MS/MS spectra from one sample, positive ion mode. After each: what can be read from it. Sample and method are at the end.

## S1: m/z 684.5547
81.070=192 C6H9+ / 93.070=115 C7H9+ / 95.086=142 C7H11+ / 102.128=139 / 107.086=116 C8H11+ / 109.101=87 C8H13+ / 121.101=132 C9H13+ / 144.881=101 / 225.044=114 / 239.094=290 C15H13NO2+• / 243.738=87 / 276.075=96 / 299.063=131 / 309.171=92 C17H25O5+ / 337.273=303 C21H37O3+ / 339.288=1000 C21H39O3+ / 355.069=373 / 357.808=97 / 359.027=640 / 391.288=95 / 429.083=267 / 649.517=123 C43H69O4+ loss of H2O + NH3
Interpretation: Ion formula C43H74NO5+; adduct and structure open. Class: Glycerolipids. RT = 20.5 min CE 25.

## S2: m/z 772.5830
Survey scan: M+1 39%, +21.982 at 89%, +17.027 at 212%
86.097=34 / 184.073=1000 C5H15NO4P+
Interpretation: Ion formula C43H83NO8P+; adduct and structure open. Class: Glycerophospholipids. RT = 21.1 min CE 25.

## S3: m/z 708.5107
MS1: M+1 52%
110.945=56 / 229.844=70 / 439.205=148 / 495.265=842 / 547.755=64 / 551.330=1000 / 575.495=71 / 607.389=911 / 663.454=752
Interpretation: Not annotated. RT = 21.9 min CE 25.

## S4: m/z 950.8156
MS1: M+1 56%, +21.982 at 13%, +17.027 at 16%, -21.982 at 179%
79.055=46 C6H7+ / 81.070=140 C6H9+ / 83.086=75 C6H11+ / 88.112=1000 / 89.116=155 / 91.055=54 C7H7+ / 93.070=53 C7H9+ / 95.086=193 C7H11+ / 97.102=61 C7H13+ / 102.128=69 / 105.070=46 C8H9+ / 107.086=59 C8H11+ / 109.101=99 C8H13+ / 119.086=56 C9H11+ / 121.101=81 C9H13+ / 123.117=50 C9H15+ / 131.085=53 C10H11+ / 133.101=56 C10H13+ / 135.117=70 C10H15+ / 265.252=59 / 339.289=64 C21H39O3+ / 601.519=140 C39H69O4+ / 603.533=221 / 604.538=61 / 605.549=241 C39H73O4+ / 649.518=64 C43H69O4+ / 651.533=264 C43H71O4+ / 653.549=135 C43H73O4+
Interpretation: Ion formula C61H108NO6+; adduct and structure open. Class: Glycerolipids. RT = 19.8 min CE 25.

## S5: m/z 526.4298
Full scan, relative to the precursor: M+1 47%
88.112=76 / 89.060=860 / 101.852=56 / 102.127=86 / 133.086=1000 / 177.112=351 / 239.148=79 / 276.172=60 / 327.201=732 C14H31O8+ loss of C13H29N / 385.269=108 / 422.804=81
Interpretation: Likely formula C27H56O8 ([M+NH4]+, ion C27H60NO8+). Class: Organooxygen compounds. RT = 19.9 min CE 25.
Candidates for C27H56O8 [M+NH4]+, with the chance of each: CCCCCCCCCCCCCOCCOCCOCCOCCOCCOCCOCCO, p=19% | CCCCCCCCCCCC(C)OCCOCCOCCOCCOCCOCCOCCO (in silico), p=10% | none of these, p=71%

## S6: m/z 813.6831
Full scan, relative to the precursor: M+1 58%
86.097=35 / 125.000=20 / 184.073=1000 C5H15NO4P+ / 185.077=48 / 186.076=20 / 628.541=38
Interpretation: Lipid: SM 42:2;O2 (C47H93N2O6P, [M+H]+). RT = 21.8 min CE 25.

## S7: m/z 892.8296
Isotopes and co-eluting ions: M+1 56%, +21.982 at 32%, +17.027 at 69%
81.070=201 C6H9+ / 83.086=135 C6H11+ / 85.102=98 C6H13+ / 88.112=117 / 95.086=237 C7H11+ / 97.101=137 C7H13+ / 107.086=46 C8H11+ / 109.101=165 C8H13+ / 111.117=60 C8H15+ / 121.101=88 C9H13+ / 123.117=99 C9H15+ / 135.117=57 C10H15+ / 137.132=56 / 149.132=38 / 239.236=41 C16H31O+ / 265.252=64 / 547.471=130 / 577.517=441 / 579.533=361 / 591.534=836 C38H71O4+ / 593.549=1000 C38H73O4+ / 594.549=68 C37H72NO4+ / 595.466=54 / 595.560=68 / 597.484=41 / 604.536=46 / 605.548=482 / 619.566=409 C40H75O4+
Interpretation: Ion formula C56H110NO6+; adduct and structure open. Class: Glycerolipids. RT = 20.1 min CE 25.

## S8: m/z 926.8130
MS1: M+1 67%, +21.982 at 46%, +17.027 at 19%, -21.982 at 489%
81.070=634 C6H9+ / 83.086=333 C6H11+ / 91.055=185 C7H7+ / 93.070=232 C7H9+ / 95.086=717 C7H11+ / 97.101=271 C7H13+ / 107.086=200 C8H11+ / 109.101=418 C8H13+ / 119.086=204 C9H11+ / 121.101=336 C9H13+ / 123.117=274 C9H15+ / 133.101=216 C10H13+ / 135.117=262 C10H15+ / 203.179=271 C15H23+ / 265.252=241 C18H33O+ / 293.210=215 C16H30NaO3+ / 339.288=282 C19H40NaO3+ / 341.303=191 / 577.516=412 C35H70NaO4+ / 579.532=374 C35H72NaO4+ / 599.502=418 C37H68NaO4+ / 601.518=390 / 603.533=368 C37H72NaO4+ / 605.547=583 C37H74NaO4+ / 625.517=351 C39H70NaO4+ / 627.533=1000 C39H72NaO4+ / 629.552=908 C41H73O4+ / 653.548=446 C41H74NaO4+
Interpretation: Ion formula C57H109NNaO6+; adduct and structure open. Another ion of the same compound would help confirm this. RT = 20.4 min CE 25.

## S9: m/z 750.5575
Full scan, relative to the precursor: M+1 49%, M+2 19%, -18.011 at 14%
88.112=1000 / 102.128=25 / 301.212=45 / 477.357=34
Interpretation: Unknown. RT = 19.5 min CE 25.

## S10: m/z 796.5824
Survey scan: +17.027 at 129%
86.097=57 C5H12N+ / 95.086=24 / 184.073=1000 C5H15NO4P+ / 341.303=36 / 523.470=46 / 551.498=20 / 627.531=57 / 655.565=100 C43H75O4+ loss of C2H8NO4P / 737.461=31 / 796.593=72 precursor
Interpretation: Ion formula C45H83NO8P+; adduct and structure open. Class: Glycerophospholipids. RT = 21.0 min CE 25.

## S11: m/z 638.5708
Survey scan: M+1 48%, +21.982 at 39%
184.073=611 C9H12O4+• / 234.079=154 / 301.226=233 / 337.270=247 / 339.289=681 C21H39O3+ / 341.304=428 C21H41O3+ / 582.250=239 / 603.535=1000 C39H71O4+ loss of H2O + NH3
Interpretation: Level 4: C39H76NO5+. RT = 21.5 min CE 25.

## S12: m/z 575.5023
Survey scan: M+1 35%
79.055=20 C6H7+ / 81.070=179 C6H9+ / 83.086=85 C6H11+ / 85.102=61 C6H13+ / 93.070=31 C7H9+ / 95.086=198 C7H11+ / 97.101=54 C7H13+ / 107.086=25 C8H11+ / 109.101=121 C8H13+ / 111.117=21 C8H15+ / 119.086=15 C9H11+ / 121.101=42 C9H13+ / 123.117=82 C9H15+ / 133.101=24 C10H13+ / 135.117=33 C10H15+ / 137.132=38 C10H17+ / 143.869=14 / 147.117=14 C11H15+ / 149.132=25 C11H17+ / 151.148=17 C11H19+ / 161.132=14 C12H17+ / 163.148=17 C12H19+ / 175.147=16 C13H19+ / 239.236=53 / 245.225=22 / 263.236=55 C18H31O+ / 313.274=16 C19H37O3+ / 575.502=1000 precursor
Interpretation: Ion formula C37H67O4+; adduct and structure open. Class: Glycerolipids. RT = 20.5 min CE 25.

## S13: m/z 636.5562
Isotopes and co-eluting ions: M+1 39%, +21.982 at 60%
81.070=156 C6H9+ / 83.086=71 C6H11+ / 95.086=128 C7H11+ / 109.101=116 C8H13+ / 110.940=86 / 121.101=133 C9H13+ / 123.116=109 C9H15+ / 184.073=307 C9H12O4+• / 245.223=74 / 263.235=79 / 264.268=467 C18H34N+ / 301.214=195 / 304.243=66 / 337.273=865 C21H37O3+ / 338.277=83 / 339.288=1000 / 601.517=900 / 619.523=86
Interpretation: The ion is best explained as C39H74NO5+. RT = 21.4 min CE 25.

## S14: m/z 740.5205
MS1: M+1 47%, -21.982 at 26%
81.070=79 C6H9+ / 83.086=39 / 85.101=36 / 91.054=40 / 93.070=33 / 95.086=117 C7H11+ / 105.070=33 / 107.086=27 / 109.101=50 C8H13+ / 119.086=43 C9H11+ / 121.101=27 / 133.101=48 C10H13+ / 147.116=22 / 175.147=21 / 184.073=71 C5H15NO4P+ / 203.179=67 C15H23+ / 239.236=60 C16H31O+ / 269.226=37 / 301.218=24 / 313.272=529 / 313.314=24 / 330.279=37 / 367.283=26 / 467.373=46 C28H51O5+ / 599.502=1000 C39H67O4+ loss of C2H8NO4P
Interpretation: Ion formula C41H75NO8P+; adduct and structure open. Class: Glycerophospholipids. RT = 21.0 min CE 25.

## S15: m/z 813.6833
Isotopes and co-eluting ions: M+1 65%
86.097=46 C5H12N+ / 125.000=23 / 184.073=1000 C5H15NO4P+ / 185.076=32
Interpretation: Fragments are those of a sphingomyelin. Mass fits SM 42:2;O2, C47H93N2O6P, as [M+H]+. RT = 20.9 min CE 25.

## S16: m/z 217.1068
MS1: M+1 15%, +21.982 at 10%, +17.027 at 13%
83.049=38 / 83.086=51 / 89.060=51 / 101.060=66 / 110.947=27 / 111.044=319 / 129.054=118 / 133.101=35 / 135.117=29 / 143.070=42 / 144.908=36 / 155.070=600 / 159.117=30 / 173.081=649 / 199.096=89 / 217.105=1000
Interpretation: Unknown. RT = 21.9 min CE 25.

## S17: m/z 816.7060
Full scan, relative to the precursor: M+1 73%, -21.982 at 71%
81.070=247 C6H9+ / 83.086=182 C6H11+ / 85.101=69 C6H13+ / 95.086=328 C7H11+ / 97.101=87 C7H13+ / 109.101=195 C8H13+ / 121.101=155 C9H13+ / 123.117=100 C9H15+ / 133.102=64 C10H13+ / 135.117=95 C10H15+ / 149.132=77 C11H17+ / 163.148=74 C12H19+ / 184.072=189 / 211.206=63 C14H27O+ / 263.237=97 C18H31O+ / 313.272=150 / 339.289=65 C21H39O3+ / 519.442=432 C33H59O4+ / 521.456=1000 C33H61O4+ / 523.470=116 / 545.456=622 C35H61O4+ / 547.472=488 C35H63O4+ / 549.484=99 / 551.503=87 C35H67O4+ / 573.486=469 / 575.501=812 / 577.514=155 / 601.520=303 C39H69O4+
Interpretation: Level 3: TG 48:4 | C51H90O6 | [M+NH4]+. Only the total of carbons and double bonds is known. RT = 19.7 min CE 25.

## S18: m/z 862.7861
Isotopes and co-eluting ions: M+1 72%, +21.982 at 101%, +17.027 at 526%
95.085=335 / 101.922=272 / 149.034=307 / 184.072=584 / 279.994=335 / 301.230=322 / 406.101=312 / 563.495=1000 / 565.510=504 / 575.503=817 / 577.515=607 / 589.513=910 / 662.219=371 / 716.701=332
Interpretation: Unknown. RT = 21.7 min CE 25.

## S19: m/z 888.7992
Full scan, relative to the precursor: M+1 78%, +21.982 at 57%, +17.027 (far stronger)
81.070=350 C6H9+ / 83.086=275 C6H11+ / 95.086=454 C7H11+ / 109.101=308 C8H13+ / 135.117=261 C10H15+ / 168.043=249 C8H8O4+• / 176.893=249 / 184.073=325 C9H12O4+• / 301.224=250 / 575.501=994 / 589.510=979 C37H67NO4+• / 591.524=1000 C37H69NO4+• / 601.514=843 / 603.534=521 C39H71O4+ / 615.513=334 / 849.435=242
Interpretation: The ion is best explained as C56H106NO6+. RT = 21.5 min CE 25.

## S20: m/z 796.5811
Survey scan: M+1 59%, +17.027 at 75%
81.070=37 / 86.097=36 / 95.086=43 C7H11+ / 109.101=23 / 136.832=23 / 158.996=21 / 184.073=1000 C5H15NO4P+ / 185.074=30 / 197.081=31 / 301.231=49 / 340.989=26 / 341.302=42 / 405.722=24 / 523.467=77 / 551.498=35 / 613.472=26 / 627.530=33 / 655.561=62
Interpretation: Ion formula C45H83NO8P+; adduct and structure open. Class: Glycerophospholipids. RT = 21.3 min CE 25.

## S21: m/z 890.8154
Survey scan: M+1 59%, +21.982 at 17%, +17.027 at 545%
81.070=372 C6H9+ / 83.086=251 C6H11+ / 85.102=134 C6H13+ / 88.112=206 / 93.070=99 C7H9+ / 95.086=478 C7H11+ / 97.101=242 C7H13+ / 107.086=83 C8H11+ / 109.101=342 C8H13+ / 111.117=102 C8H15+ / 121.101=173 C9H13+ / 123.117=194 C9H15+ / 135.117=165 C10H15+ / 137.132=107 C10H17+ / 149.132=98 C11H17+ / 163.148=71 C12H19+ / 239.236=76 / 263.237=111 C18H31O+ / 265.252=166 C18H33O+ / 313.273=87 / 575.502=411 C37H67O4+ / 577.517=555 / 579.533=80 C37H71O4+ / 589.519=499 C38H69O4+ / 591.534=1000 C38H71O4+ / 593.549=780 C38H73O4+ / 603.534=788 C39H71O4+ / 617.547=568
Interpretation: Ion formula C56H108NO6+; adduct and structure open. Class: Glycerolipids. RT = 19.4 min CE 25.

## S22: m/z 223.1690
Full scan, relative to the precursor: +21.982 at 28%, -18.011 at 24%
79.055=559 C6H7+ loss of C8H16O2 / 81.070=596 C6H9+ loss of C8H14O2 / 95.086=565 C7H11+ loss of C7H12O2 / 147.115=401 / 177.090=520 / 187.148=793 C14H19+ loss of 2 H2O / 205.086=641 / 205.159=384 C14H21O+ loss of H2O / 207.804=437 / 210.068=433 / 223.170=1000 precursor
Interpretation: Ion formula C14H23O2+; adduct and structure open. RT = 21.8 min CE 25.
Candidates for C14H22O2 [M+H]+, with the chance of each: 15-oxatetracyclo[7.5.1.01,11.03,7]pentadecan-9-ol, OC12CC3CCCC3CC3(CCCC3C1)O2, p=9% | C=C(C)C1CC(O)C2(C)CC=CCC2(O)C1, p=7% | OCC1C(CO)C2CC1C1C3CCC(C3)C21, p=6% | none of these, p=78%

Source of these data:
Instrument: Thermo Q Exactive Plus Orbitrap
Run type: pooled QC
Method: positive mode, reversed phase C18
Run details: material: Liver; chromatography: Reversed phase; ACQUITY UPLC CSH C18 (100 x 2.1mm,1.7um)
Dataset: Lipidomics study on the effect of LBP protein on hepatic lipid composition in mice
